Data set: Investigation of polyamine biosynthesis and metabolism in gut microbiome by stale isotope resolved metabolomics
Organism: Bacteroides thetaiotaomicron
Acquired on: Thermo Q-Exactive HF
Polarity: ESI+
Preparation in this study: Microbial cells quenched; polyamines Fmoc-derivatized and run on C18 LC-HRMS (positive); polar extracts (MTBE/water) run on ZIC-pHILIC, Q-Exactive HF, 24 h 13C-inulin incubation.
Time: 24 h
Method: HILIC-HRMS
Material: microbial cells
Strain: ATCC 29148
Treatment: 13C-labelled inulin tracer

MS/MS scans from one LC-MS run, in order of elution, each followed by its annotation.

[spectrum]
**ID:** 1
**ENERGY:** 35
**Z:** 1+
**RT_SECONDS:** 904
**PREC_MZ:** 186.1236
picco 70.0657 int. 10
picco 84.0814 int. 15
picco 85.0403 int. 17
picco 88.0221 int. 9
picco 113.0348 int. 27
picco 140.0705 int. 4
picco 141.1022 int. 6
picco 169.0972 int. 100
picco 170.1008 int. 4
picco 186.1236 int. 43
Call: Not annotated.

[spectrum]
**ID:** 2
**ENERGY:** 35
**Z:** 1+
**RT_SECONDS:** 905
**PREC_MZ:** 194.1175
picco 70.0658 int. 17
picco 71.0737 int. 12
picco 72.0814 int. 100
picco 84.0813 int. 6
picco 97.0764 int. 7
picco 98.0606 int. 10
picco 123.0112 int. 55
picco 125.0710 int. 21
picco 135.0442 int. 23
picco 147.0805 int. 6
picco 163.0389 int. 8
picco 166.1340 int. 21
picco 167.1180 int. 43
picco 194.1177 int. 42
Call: Composition C11H16NO2+; not identified further.
Fragment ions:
194.1177 = C11H16NO2+ precursor
147.0805 = C10H11O+ loss of CH5NO
135.0442 = C8H7O2+ loss of C3H9N
98.0606 = C5H8NO+ loss of C6H8O
84.0813 = C5H10N+ loss of C6H6O2
72.0814 = C4H10N+ loss of C7H6O2
70.0658 = C4H8N+ loss of C7H8O2
Ranked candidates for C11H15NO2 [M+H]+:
3,4-Methylenedioxy-N-methylamphetamine (MDMA), CNC(C)Cc1ccc2c(c1)OCO2, p=0.27
1,3-Benzodioxolylbutanamine, CCC(N)Cc1ccc2c(c1)OCO2, p=0.06
something else, p=0.67

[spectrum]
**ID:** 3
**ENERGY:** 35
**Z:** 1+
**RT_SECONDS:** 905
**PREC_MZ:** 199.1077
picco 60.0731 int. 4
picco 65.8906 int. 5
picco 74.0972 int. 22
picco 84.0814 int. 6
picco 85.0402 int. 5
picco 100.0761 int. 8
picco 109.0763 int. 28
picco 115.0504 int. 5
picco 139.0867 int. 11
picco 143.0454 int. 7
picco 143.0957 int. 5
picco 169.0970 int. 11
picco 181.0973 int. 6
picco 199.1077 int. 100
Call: Composition C9H15N2O3+; not identified further.
Fragment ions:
199.1077 = C9H15N2O3+ precursor
181.0973 = C9H13N2O2+ loss of H2O
169.0970 = C8H13N2O2+ loss of CH2O
143.0454 = C5H7N2O3+ loss of C4H8
139.0867 = C7H11N2O+ loss of C2H4O2
115.0504 = C4H7N2O2+ loss of C5H8O
109.0763 = C6H9N2+ loss of C3H6O3
100.0761 = C5H10NO+ loss of C4H5NO2
85.0402 = C3H5N2O+ loss of C6H10O2
84.0814 = C5H10N+ loss of C4H5NO3
74.0972 = C4H12N+ loss of C5H3NO3

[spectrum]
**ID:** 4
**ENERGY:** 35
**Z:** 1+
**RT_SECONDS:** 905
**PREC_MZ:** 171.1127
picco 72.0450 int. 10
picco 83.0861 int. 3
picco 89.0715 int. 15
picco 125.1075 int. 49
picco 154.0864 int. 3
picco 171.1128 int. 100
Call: Likely formula C8H14N2O2 ([M+H]+, ion C8H15N2O2+). Class: Carboxylic acids and derivatives.
Fragment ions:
171.1128 = C8H15N2O2+ precursor
154.0864 = C8H12NO2+ loss of NH3
125.1075 = C7H13N2+ loss of CH2O2
89.0715 = C3H9N2O+ loss of C5H6O
83.0861 = C6H11+ loss of C2H4N2O2
72.0450 = C3H6NO+ loss of C5H9NO

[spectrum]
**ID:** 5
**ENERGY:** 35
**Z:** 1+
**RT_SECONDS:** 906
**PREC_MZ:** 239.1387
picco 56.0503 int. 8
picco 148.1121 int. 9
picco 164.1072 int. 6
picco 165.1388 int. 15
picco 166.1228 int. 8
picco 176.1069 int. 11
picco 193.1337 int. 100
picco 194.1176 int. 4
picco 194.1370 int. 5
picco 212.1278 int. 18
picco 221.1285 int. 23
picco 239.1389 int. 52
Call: Composition C12H19N2O3+; not identified further.
Fragment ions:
239.1389 = C12H19N2O3+ precursor
221.1285 = C12H17N2O2+ loss of H2O
212.1278 = C11H18NO3+ loss of HCN
194.1176 = C11H16NO2+ loss of CH3NO
193.1337 = C11H17N2O+ loss of CH2O2
176.1069 = C11H14NO+ loss of CH5NO2
166.1228 = C10H16NO+ loss of C2H3NO2
165.1388 = C10H17N2+ loss of C2H2O3
164.1072 = C10H14NO+ loss of C2H5NO2
148.1121 = C10H14N+ loss of C2H5NO3
56.0503 = C3H6N+ loss of C9H13NO3

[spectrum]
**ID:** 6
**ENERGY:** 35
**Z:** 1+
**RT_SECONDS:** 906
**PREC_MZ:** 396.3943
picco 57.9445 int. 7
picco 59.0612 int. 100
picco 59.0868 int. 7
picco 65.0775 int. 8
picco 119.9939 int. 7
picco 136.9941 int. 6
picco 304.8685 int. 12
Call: Composition C24H50N3O+; not identified further. Another ion of the same compound would help confirm this.
Fragment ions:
59.0612 = C2H7N2+

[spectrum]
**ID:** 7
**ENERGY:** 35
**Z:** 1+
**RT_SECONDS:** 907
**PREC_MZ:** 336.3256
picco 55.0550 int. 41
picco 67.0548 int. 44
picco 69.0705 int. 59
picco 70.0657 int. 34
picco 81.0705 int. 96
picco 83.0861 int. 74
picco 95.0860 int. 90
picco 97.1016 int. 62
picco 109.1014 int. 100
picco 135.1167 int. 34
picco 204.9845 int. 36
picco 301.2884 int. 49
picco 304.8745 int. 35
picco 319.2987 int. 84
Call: Composition C22H42NO+; not identified further.
Fragment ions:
135.1167 = C10H15+
109.1014 = C8H13+
97.1016 = C7H13+
95.0860 = C7H11+
83.0861 = C6H11+
81.0705 = C6H9+
70.0657 = C4H8N+
69.0705 = C5H9+
67.0548 = C5H7+
55.0550 = C4H7+

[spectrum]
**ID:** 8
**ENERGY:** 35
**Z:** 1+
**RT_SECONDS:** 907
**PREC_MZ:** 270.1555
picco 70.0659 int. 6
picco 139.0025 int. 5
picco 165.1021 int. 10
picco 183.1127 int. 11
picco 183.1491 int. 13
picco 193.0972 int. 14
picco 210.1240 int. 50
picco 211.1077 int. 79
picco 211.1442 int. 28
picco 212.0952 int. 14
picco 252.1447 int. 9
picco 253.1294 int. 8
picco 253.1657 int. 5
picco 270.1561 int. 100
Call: Likely formula C11H19N5O3 ([M+H]+, ion C11H20N5O3+).
Fragment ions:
270.1561 = C11H20N5O3+ precursor
253.1294 = C11H17N4O3+ loss of NH3
211.1077 = C10H15N2O3+ loss of CH5N3
210.1240 = C10H16N3O2+ loss of CH4N2O
193.0972 = C10H13N2O2+ loss of CH7N3O
183.1491 = C10H19N2O+ loss of CHN3O2
183.1127 = C9H15N2O2+ loss of C2H5N3O
165.1021 = C9H13N2O+ loss of C2H7N3O2
70.0659 = C4H8N+

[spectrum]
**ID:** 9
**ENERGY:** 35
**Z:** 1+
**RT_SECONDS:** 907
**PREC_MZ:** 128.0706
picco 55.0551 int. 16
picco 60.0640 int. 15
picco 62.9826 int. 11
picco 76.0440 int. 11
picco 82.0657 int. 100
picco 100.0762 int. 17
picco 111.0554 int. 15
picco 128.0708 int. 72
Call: Composition C6H10NO2+; not identified further.
Fragment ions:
128.0708 = C6H10NO2+ precursor
100.0762 = C5H10NO+ loss of CO
82.0657 = C5H8N+ loss of CH2O2
55.0551 = C4H7+ loss of C2H3NO2
Ranked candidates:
O=C(O)C1=NCCCC1 as [M+H]+, p=0.08
Isoguvacine, O=C(O)C1=CCNCC1 as [M+H]+, p=0.07
O=C(O)C1CCC(O)CN1 as [M+H-H2O]+, p=0.04
4-Methylene-proline, C=C1CNC(C(=O)O)C1 as [M+H]+, p=0.04
something else, p=0.77

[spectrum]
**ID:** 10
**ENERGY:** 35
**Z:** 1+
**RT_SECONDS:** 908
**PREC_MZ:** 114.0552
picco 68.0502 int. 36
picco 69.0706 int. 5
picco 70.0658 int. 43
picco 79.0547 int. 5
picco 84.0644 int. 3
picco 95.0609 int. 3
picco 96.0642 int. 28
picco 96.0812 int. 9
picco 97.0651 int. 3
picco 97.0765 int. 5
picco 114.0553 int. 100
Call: Likely formula C5H7NO2 ([M+H]+, ion C5H8NO2+). Class: Carboxylic acids and derivatives.
Fragment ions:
114.0553 = C5H8NO2+ precursor
70.0658 = C4H8N+ loss of CO2
68.0502 = C4H6N+ loss of CH2O2
Ranked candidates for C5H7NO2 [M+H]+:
3,4-Dihydro-2H-pyrrole-5-carboxylic acid, O=C(O)C1=NCCC1, p=0.43
something else, p=0.57

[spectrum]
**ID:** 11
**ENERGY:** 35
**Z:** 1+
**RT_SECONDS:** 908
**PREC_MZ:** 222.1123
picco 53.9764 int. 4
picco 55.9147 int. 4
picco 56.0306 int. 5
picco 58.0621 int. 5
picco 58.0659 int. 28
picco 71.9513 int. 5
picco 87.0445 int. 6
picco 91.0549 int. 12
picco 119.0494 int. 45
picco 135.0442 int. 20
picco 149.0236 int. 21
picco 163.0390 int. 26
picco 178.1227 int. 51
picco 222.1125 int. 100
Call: Composition C12H16NO3+; not identified further.
Fragment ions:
222.1125 = C12H16NO3+ precursor
178.1227 = C11H16NO+ loss of CO2
163.0390 = C9H7O3+ loss of C3H9N
149.0236 = C8H5O3+ loss of C4H11N
135.0442 = C8H7O2+ loss of C4H9NO
119.0494 = C8H7O+ loss of C4H9NO2
91.0549 = C7H7+ loss of C5H9NO3
87.0445 = C4H7O2+ loss of C8H9NO
58.0659 = C3H8N+ loss of C9H8O3
Ranked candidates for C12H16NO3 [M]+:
C[N+](C)(C)CC(=O)c1ccc(C(=O)O)cc1 (in silico), p=0.09
C[N+](C)(C)C(C(=O)O)C(=O)c1ccccc1 (in silico), p=0.07
something else, p=0.84

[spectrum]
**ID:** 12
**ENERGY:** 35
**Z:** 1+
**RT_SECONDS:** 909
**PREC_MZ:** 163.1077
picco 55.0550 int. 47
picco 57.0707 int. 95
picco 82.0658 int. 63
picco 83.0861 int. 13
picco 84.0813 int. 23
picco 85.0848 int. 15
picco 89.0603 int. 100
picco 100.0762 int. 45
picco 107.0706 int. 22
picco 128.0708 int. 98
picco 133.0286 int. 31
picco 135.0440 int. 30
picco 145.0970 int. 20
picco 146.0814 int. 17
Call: Likely formula C6H14N2O3 ([M+H]+, ion C6H15N2O3+).
Fragment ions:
146.0814 = C6H12NO3+ loss of NH3
145.0970 = C6H13N2O2+ loss of H2O
128.0708 = C6H10NO2+ loss of H2O + NH3
107.0706 = C4H11O3+ loss of C2H4N2
100.0762 = C5H10NO+ loss of CH5NO2
89.0603 = C4H9O2+ loss of C2H6N2O
84.0813 = C5H10N+ loss of CH5NO3
82.0658 = C5H8N+ loss of CH7NO3
57.0707 = C4H9+ loss of C2H6N2O3
55.0550 = C4H7+ loss of C2H8N2O3
Ranked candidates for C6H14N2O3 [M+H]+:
5-hydroxylysine, NCC(O)CCC(N)C(=O)O, p=0.43
2,6-diamino-6-hydroxyhexanoic acid, NC(O)CCCC(N)C(=O)O, p=0.13
4-hydroxylysine, NCCC(O)CC(N)C(=O)O, p=0.05
something else, p=0.39

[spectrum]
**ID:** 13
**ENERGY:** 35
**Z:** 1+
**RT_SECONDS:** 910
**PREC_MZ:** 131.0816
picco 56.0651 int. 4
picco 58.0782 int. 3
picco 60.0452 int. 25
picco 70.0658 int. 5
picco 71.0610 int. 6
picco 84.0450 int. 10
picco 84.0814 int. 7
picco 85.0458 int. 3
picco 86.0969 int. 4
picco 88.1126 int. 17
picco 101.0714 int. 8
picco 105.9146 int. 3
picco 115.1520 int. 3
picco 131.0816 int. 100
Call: Composition C5H11N2O2+; not identified further.
Fragment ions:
131.0816 = C5H11N2O2+ precursor
101.0714 = C4H9N2O+ loss of CH2O
84.0450 = C4H6NO+ loss of CH5NO
71.0610 = C3H7N2+ loss of C2H4O2
70.0658 = C4H8N+ loss of CH3NO2
60.0452 = C2H6NO+ loss of C3H5NO

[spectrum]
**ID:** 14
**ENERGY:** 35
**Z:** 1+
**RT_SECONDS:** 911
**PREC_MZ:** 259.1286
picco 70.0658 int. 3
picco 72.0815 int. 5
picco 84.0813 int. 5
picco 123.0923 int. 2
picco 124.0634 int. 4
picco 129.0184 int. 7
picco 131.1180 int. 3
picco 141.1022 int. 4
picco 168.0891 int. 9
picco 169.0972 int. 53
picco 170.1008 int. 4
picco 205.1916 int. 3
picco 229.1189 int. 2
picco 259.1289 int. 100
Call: Composition C11H19N2O5+; not identified further.
Fragment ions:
259.1289 = C11H19N2O5+ precursor
229.1189 = C10H17N2O4+ loss of CH2O
169.0972 = C8H13N2O2+ loss of C3H6O3
168.0891 = C8H12N2O2+•
141.1022 = C7H13N2O+ loss of C4H6O4
131.1180 = C6H15N2O+ loss of C5H4O4
129.0184 = C5H5O4+ loss of C6H14N2O
123.0923 = C7H11N2+ loss of C4H8O5
84.0813 = C5H10N+ loss of C6H9NO5
72.0815 = C4H10N+ loss of C7H9NO5
70.0658 = C4H8N+ loss of C7H11NO5

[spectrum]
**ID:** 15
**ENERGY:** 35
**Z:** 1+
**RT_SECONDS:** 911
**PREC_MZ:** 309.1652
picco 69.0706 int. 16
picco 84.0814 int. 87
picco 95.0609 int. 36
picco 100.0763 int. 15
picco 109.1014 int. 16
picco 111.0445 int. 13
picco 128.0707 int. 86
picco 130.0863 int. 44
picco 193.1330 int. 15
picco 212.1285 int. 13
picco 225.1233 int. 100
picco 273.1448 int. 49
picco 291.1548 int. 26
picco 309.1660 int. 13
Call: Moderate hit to fructosyl-lysine, NC(CCCCNCC(=O)C(O)C(O)C(O)CO)C(=O)O; C12H24N2O7 as [M+H]+. The formula is firmer than the structure.
Fragment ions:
309.1660 = C12H25N2O7+ precursor
291.1548 = C12H23N2O6+ loss of H2O
273.1448 = C12H21N2O5+ loss of 2 H2O
225.1233 = C11H17N2O3+ loss of CH8O4
212.1285 = C11H18NO3+ loss of CH7NO4
193.1330 = C11H17N2O+ loss of CH8O6
130.0863 = C6H12NO2+ loss of C6H13NO5
128.0707 = C6H10NO2+ loss of C6H15NO5
111.0445 = C6H7O2+ loss of C6H18N2O5
84.0814 = C5H10N+

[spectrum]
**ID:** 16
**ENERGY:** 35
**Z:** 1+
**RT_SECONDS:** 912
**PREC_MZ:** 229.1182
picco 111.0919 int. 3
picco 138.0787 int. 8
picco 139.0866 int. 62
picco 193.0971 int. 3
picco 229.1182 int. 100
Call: Composition C10H17N2O4+; not identified further.
Fragment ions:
229.1182 = C10H17N2O4+ precursor
193.0971 = C10H13N2O2+ loss of 2 H2O
139.0866 = C7H11N2O+ loss of C3H6O3
138.0787 = C7H10N2O+•
111.0919 = C6H11N2+ loss of C4H6O4

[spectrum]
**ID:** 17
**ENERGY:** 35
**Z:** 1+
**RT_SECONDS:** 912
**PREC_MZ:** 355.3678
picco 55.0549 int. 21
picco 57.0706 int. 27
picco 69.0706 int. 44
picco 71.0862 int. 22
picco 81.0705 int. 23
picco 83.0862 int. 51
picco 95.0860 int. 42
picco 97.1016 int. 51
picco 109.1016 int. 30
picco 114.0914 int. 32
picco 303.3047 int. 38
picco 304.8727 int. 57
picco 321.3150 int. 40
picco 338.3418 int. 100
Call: Composition C22H47N2O+; not identified further.
Fragment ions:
338.3418 = C22H44NO+ loss of NH3
114.0914 = C6H12NO+
109.1016 = C8H13+
97.1016 = C7H13+
95.0860 = C7H11+
83.0862 = C6H11+
81.0705 = C6H9+
71.0862 = C5H11+
69.0706 = C5H9+
57.0706 = C4H9+
55.0549 = C4H7+

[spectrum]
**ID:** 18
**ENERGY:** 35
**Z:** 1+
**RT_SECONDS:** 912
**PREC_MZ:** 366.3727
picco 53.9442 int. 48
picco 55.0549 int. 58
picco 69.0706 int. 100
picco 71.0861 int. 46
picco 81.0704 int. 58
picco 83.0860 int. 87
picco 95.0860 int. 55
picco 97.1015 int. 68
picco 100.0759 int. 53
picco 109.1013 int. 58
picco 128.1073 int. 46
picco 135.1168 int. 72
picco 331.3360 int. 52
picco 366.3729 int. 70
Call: Tentative composition C24H48NO+.
Fragment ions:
366.3729 = C24H48NO+ precursor
331.3360 = C24H43+ loss of H2O + NH3
135.1168 = C10H15+
128.1073 = C7H14NO+
109.1013 = C8H13+
100.0759 = C5H10NO+
97.1015 = C7H13+
95.0860 = C7H11+
83.0860 = C6H11+
81.0704 = C6H9+
71.0861 = C5H11+
69.0706 = C5H9+
55.0549 = C4H7+

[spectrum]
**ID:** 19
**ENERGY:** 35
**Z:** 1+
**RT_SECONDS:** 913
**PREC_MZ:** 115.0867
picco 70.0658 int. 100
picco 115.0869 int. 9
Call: Likely formula C5H10N2O ([M+H]+, ion C5H11N2O+).
Fragment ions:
115.0869 = C5H11N2O+ precursor
70.0658 = C4H8N+ loss of CH3NO
Ranked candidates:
3-aminopiperidin-2-one, NC1CCCNC1=O as [M+H]+, p=0.23
Ornithine, NCCCC(N)C(=O)O as [M+H-H2O]+, p=0.18
prolinamide, NC(=O)C1CCCN1 as [M+H]+, p=0.11
something else, p=0.48

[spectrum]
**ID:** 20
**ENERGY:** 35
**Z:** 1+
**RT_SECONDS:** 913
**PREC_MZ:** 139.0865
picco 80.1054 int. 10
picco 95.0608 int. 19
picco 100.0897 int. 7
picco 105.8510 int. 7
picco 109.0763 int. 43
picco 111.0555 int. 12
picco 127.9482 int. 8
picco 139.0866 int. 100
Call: Composition C7H11N2O+; not identified further.
Fragment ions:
139.0866 = C7H11N2O+ precursor
111.0555 = C5H7N2O+ loss of C2H4
109.0763 = C6H9N2+ loss of CH2O
95.0608 = C5H7N2+ loss of C2H4O

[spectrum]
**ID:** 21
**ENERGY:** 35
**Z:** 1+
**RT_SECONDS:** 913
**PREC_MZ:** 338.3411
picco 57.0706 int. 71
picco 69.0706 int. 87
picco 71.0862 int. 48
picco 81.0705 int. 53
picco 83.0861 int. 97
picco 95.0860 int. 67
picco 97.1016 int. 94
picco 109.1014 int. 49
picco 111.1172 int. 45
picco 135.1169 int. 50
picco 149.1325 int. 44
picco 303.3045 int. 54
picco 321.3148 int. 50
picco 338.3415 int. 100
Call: Composition C22H44NO+; not identified further.
Fragment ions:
338.3415 = C22H44NO+ precursor
321.3148 = C22H41O+ loss of NH3
303.3045 = C22H39+ loss of H2O + NH3
149.1325 = C11H17+ loss of C11H27NO
135.1169 = C10H15+
111.1172 = C8H15+
109.1014 = C8H13+
97.1016 = C7H13+
95.0860 = C7H11+
83.0861 = C6H11+
81.0705 = C6H9+
71.0862 = C5H11+
69.0706 = C5H9+
57.0706 = C4H9+

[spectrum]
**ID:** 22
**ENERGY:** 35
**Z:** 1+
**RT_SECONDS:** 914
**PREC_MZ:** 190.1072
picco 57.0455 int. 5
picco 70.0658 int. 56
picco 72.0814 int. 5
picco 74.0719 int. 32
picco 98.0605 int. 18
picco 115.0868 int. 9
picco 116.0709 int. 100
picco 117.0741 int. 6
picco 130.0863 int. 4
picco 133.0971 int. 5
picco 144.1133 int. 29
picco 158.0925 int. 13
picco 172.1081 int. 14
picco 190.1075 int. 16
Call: Composition C8H16NO4+; not identified further.
Fragment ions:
190.1075 = C8H16NO4+ precursor
130.0863 = C6H12NO2+ loss of C2H4O2
116.0709 = C5H10NO2+ loss of C3H6O2
98.0605 = C5H8NO+ loss of C3H8O3
72.0814 = C4H10N+ loss of C4H6O4
70.0658 = C4H8N+ loss of C4H8O4

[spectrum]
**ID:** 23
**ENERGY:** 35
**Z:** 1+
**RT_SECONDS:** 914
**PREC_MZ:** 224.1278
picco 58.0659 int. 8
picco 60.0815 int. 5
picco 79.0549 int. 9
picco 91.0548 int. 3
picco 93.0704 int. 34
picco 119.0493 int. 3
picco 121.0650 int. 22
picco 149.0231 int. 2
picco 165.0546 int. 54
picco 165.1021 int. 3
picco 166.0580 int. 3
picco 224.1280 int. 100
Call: Composition C12H18NO3+; not identified further.
Fragment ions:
224.1280 = C12H18NO3+ precursor
165.0546 = C9H9O3+ loss of C3H9N
121.0650 = C8H9O+ loss of C4H9NO2
119.0493 = C8H7O+ loss of C4H11NO2
93.0704 = C7H9+ loss of C5H9NO3
91.0548 = C7H7+ loss of C5H11NO3
79.0549 = C6H7+ loss of C6H11NO3
60.0815 = C3H10N+ loss of C9H8O3
58.0659 = C3H8N+ loss of C9H10O3
Ranked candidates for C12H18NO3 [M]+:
tyrosine betaine, C[N+](C)(C)C(Cc1ccc(O)cc1)C(=O)O, p=0.10
C[N+](C)(C)CC(OC(=O)O)c1ccccc1 (in silico), p=0.05
something else, p=0.85

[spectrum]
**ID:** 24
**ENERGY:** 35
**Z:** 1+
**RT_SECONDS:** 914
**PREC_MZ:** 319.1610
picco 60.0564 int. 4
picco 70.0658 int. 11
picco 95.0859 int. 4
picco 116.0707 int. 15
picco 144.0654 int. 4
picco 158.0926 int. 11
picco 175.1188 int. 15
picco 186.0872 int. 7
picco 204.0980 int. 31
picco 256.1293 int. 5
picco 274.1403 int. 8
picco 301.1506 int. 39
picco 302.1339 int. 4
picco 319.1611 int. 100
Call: Likely formula C12H22N4O6 ([M+H]+, ion C12H23N4O6+). Class: Carboxylic acids and derivatives.
Fragment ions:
319.1611 = C12H23N4O6+ precursor
301.1506 = C12H21N4O5+ loss of H2O
274.1403 = C11H20N3O5+ loss of CH3NO
256.1293 = C11H18N3O4+ loss of CH5NO2
204.0980 = C7H14N3O4+ loss of C5H9NO2
186.0872 = C7H12N3O3+ loss of C5H11NO3
175.1188 = C6H15N4O2+ loss of C6H8O4
158.0926 = C6H12N3O2+ loss of C6H11NO4
144.0654 = C6H10NO3+ loss of C6H13N3O3
116.0707 = C5H10NO2+
95.0859 = C7H11+
70.0658 = C4H8N+
Ranked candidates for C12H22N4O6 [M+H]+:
Imidazolone A, NC(CCCN=C1NC(=O)C(CC(O)C(O)CO)N1)C(=O)O, p=0.32
NC1=NC(CC(O)C(O)CO)C(=O)N1CCCC(N)C(=O)O, p=0.09
N=C1NC(=O)C(CC(O)C(O)CO)N1CCCC(N)C(=O)O, p=0.07
CC1(O)NC(=NCCCC(N)C(=O)O)NC(C)(C(=O)O)C1O, p=0.04
something else, p=0.48

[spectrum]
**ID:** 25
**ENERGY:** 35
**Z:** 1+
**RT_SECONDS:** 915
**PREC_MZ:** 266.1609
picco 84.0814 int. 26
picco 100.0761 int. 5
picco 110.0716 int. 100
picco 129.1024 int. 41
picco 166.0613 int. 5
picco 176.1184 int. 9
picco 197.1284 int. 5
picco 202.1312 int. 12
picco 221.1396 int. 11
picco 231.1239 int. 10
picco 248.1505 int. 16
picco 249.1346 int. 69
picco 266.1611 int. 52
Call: Likely formula C12H19N5O2 ([M+H]+, ion C12H20N5O2+). Class: Carboxylic acids and derivatives.
Fragment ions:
266.1611 = C12H20N5O2+ precursor
249.1346 = C12H17N4O2+ loss of NH3
248.1505 = C12H18N5O+ loss of H2O
231.1239 = C12H15N4O+ loss of H2O + NH3
202.1312 = C7H16N5O2+ loss of C5H4
197.1284 = C10H17N2O2+ loss of C2H3N3
176.1184 = C10H14N3+ loss of C2H6N2O2
166.0613 = C7H8N3O2+ loss of C5H12N2
129.1024 = C6H13N2O+ loss of C6H7N3O
110.0716 = C5H8N3+ loss of C7H12N2O2
100.0761 = C5H10NO+ loss of C7H10N4O
84.0814 = C5H10N+ loss of C7H10N4O2
Ranked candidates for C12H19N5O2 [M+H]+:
NCCCCC1NC(=O)C(Cc2cnc[nH]2)NC1=O (in silico), p=0.15
something else, p=0.85

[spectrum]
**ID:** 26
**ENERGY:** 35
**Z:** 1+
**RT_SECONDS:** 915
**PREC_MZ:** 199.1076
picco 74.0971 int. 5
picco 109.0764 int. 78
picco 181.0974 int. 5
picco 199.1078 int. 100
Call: Composition C9H15N2O3+; not identified further.
Fragment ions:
199.1078 = C9H15N2O3+ precursor
181.0974 = C9H13N2O2+ loss of H2O
109.0764 = C6H9N2+ loss of C3H6O3
74.0971 = C4H12N+ loss of C5H3NO3

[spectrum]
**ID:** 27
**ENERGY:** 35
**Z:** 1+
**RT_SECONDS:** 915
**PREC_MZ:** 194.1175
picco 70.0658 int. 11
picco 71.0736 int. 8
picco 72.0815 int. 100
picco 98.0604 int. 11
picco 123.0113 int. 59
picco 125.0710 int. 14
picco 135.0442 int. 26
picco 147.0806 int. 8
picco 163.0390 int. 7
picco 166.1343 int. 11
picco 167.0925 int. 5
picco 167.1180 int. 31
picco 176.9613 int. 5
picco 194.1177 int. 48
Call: Composition C11H16NO2+; not identified further.
Fragment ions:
194.1177 = C11H16NO2+ precursor
147.0806 = C10H11O+ loss of CH5NO
135.0442 = C8H7O2+ loss of C3H9N
98.0604 = C5H8NO+ loss of C6H8O
72.0815 = C4H10N+ loss of C7H6O2
70.0658 = C4H8N+ loss of C7H8O2
Ranked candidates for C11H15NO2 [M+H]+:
3,4-Methylenedioxy-N-methylamphetamine (MDMA), CNC(C)Cc1ccc2c(c1)OCO2, p=0.27
1,3-Benzodioxolylbutanamine, CCC(N)Cc1ccc2c(c1)OCO2, p=0.06
something else, p=0.67

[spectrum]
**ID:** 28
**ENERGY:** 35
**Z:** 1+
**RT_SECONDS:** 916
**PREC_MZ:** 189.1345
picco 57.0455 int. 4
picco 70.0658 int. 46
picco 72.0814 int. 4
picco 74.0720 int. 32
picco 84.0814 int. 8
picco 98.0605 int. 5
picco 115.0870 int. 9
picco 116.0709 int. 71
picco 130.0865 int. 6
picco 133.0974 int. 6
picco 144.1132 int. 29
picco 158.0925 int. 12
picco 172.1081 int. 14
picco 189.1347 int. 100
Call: Putatively Targinine (C7H16N4O2, [M+H]+): CNC(=N)NCCCC(N)C(=O)O.
Fragment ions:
189.1347 = C7H17N4O2+ precursor
172.1081 = C7H14N3O2+ loss of NH3
158.0925 = C6H12N3O2+ loss of CH5N
144.1132 = C6H14N3O+ loss of CH3NO
133.0974 = C5H13N2O2+ (*NCCCC(N)C(=O)O)
116.0709 = C5H10NO2+ (*CCCC(N)C(=O)O)
115.0870 = C5H11N2O+ loss of C2H6N2O
72.0814 = C4H10N+ loss of C3H7N3O2
70.0658 = C4H8N+ loss of C3H9N3O2
57.0455 = C2H5N2+ loss of C5H12N2O2

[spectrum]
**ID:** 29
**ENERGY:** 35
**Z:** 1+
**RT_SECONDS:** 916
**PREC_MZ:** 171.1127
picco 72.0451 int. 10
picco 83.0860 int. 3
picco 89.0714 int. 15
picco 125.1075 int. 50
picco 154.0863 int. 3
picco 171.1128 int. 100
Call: Composition C8H15N2O2+; not identified further.
Fragment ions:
171.1128 = C8H15N2O2+ precursor
154.0863 = C8H12NO2+ loss of NH3
125.1075 = C7H13N2+ loss of CH2O2
89.0714 = C3H9N2O+ loss of C5H6O
83.0860 = C6H11+ loss of C2H4N2O2
72.0451 = C3H6NO+ loss of C5H9NO

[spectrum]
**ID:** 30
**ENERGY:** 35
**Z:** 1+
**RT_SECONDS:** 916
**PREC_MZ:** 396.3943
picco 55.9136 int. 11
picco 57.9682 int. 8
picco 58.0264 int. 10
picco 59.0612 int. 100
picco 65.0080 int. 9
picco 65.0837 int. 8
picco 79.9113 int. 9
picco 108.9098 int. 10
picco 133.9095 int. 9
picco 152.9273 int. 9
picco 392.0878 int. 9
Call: Composition C24H50N3O+; not identified further. Another ion of the same compound would help confirm this.
Fragment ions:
59.0612 = C2H7N2+

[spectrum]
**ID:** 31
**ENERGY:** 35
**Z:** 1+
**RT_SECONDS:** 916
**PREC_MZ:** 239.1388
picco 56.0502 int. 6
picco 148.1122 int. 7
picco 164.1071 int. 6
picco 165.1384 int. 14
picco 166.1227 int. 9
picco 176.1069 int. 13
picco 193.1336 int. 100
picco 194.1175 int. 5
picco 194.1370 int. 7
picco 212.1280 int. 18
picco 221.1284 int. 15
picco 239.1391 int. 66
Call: Composition C12H19N2O3+; not identified further.
Fragment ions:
239.1391 = C12H19N2O3+ precursor
221.1284 = C12H17N2O2+ loss of H2O
212.1280 = C11H18NO3+ loss of HCN
194.1175 = C11H16NO2+ loss of CH3NO
193.1336 = C11H17N2O+ loss of CH2O2
176.1069 = C11H14NO+ loss of CH5NO2
166.1227 = C10H16NO+ loss of C2H3NO2
165.1384 = C10H17N2+ loss of C2H2O3
164.1071 = C10H14NO+ loss of C2H5NO2
148.1122 = C10H14N+ loss of C2H5NO3
56.0502 = C3H6N+ loss of C9H13NO3

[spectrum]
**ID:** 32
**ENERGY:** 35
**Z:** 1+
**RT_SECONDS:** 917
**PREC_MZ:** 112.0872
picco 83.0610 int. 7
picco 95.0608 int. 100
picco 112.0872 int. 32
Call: Best structure, with high confidence: Histamine, NCCc1c[nH]cn1 (C5H9N3, [M+H]+).
Fragment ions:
112.0872 = C5H10N3+ precursor
95.0608 = C5H7N2+ loss of NH3
83.0610 = C4H7N2+ loss of CH3N
Ranked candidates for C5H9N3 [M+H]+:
Histamine, NCCc1c[nH]cn1, p=0.97
something else, p=0.03

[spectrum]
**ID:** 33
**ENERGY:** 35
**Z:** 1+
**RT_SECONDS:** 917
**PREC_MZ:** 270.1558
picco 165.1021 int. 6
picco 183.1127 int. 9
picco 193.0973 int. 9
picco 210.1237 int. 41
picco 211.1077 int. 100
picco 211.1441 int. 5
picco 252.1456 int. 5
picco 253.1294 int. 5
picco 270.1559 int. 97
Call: Likely formula C11H19N5O3 ([M+H]+, ion C11H20N5O3+). Class: Carboxylic acids and derivatives.
Fragment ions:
270.1559 = C11H20N5O3+ precursor
253.1294 = C11H17N4O3+ loss of NH3
252.1456 = C11H18N5O2+ loss of H2O
211.1077 = C10H15N2O3+ loss of CH5N3
210.1237 = C10H16N3O2+ loss of CH4N2O
193.0973 = C10H13N2O2+ loss of CH7N3O
183.1127 = C9H15N2O2+ loss of C2H5N3O
165.1021 = C9H13N2O+ loss of C2H7N3O2
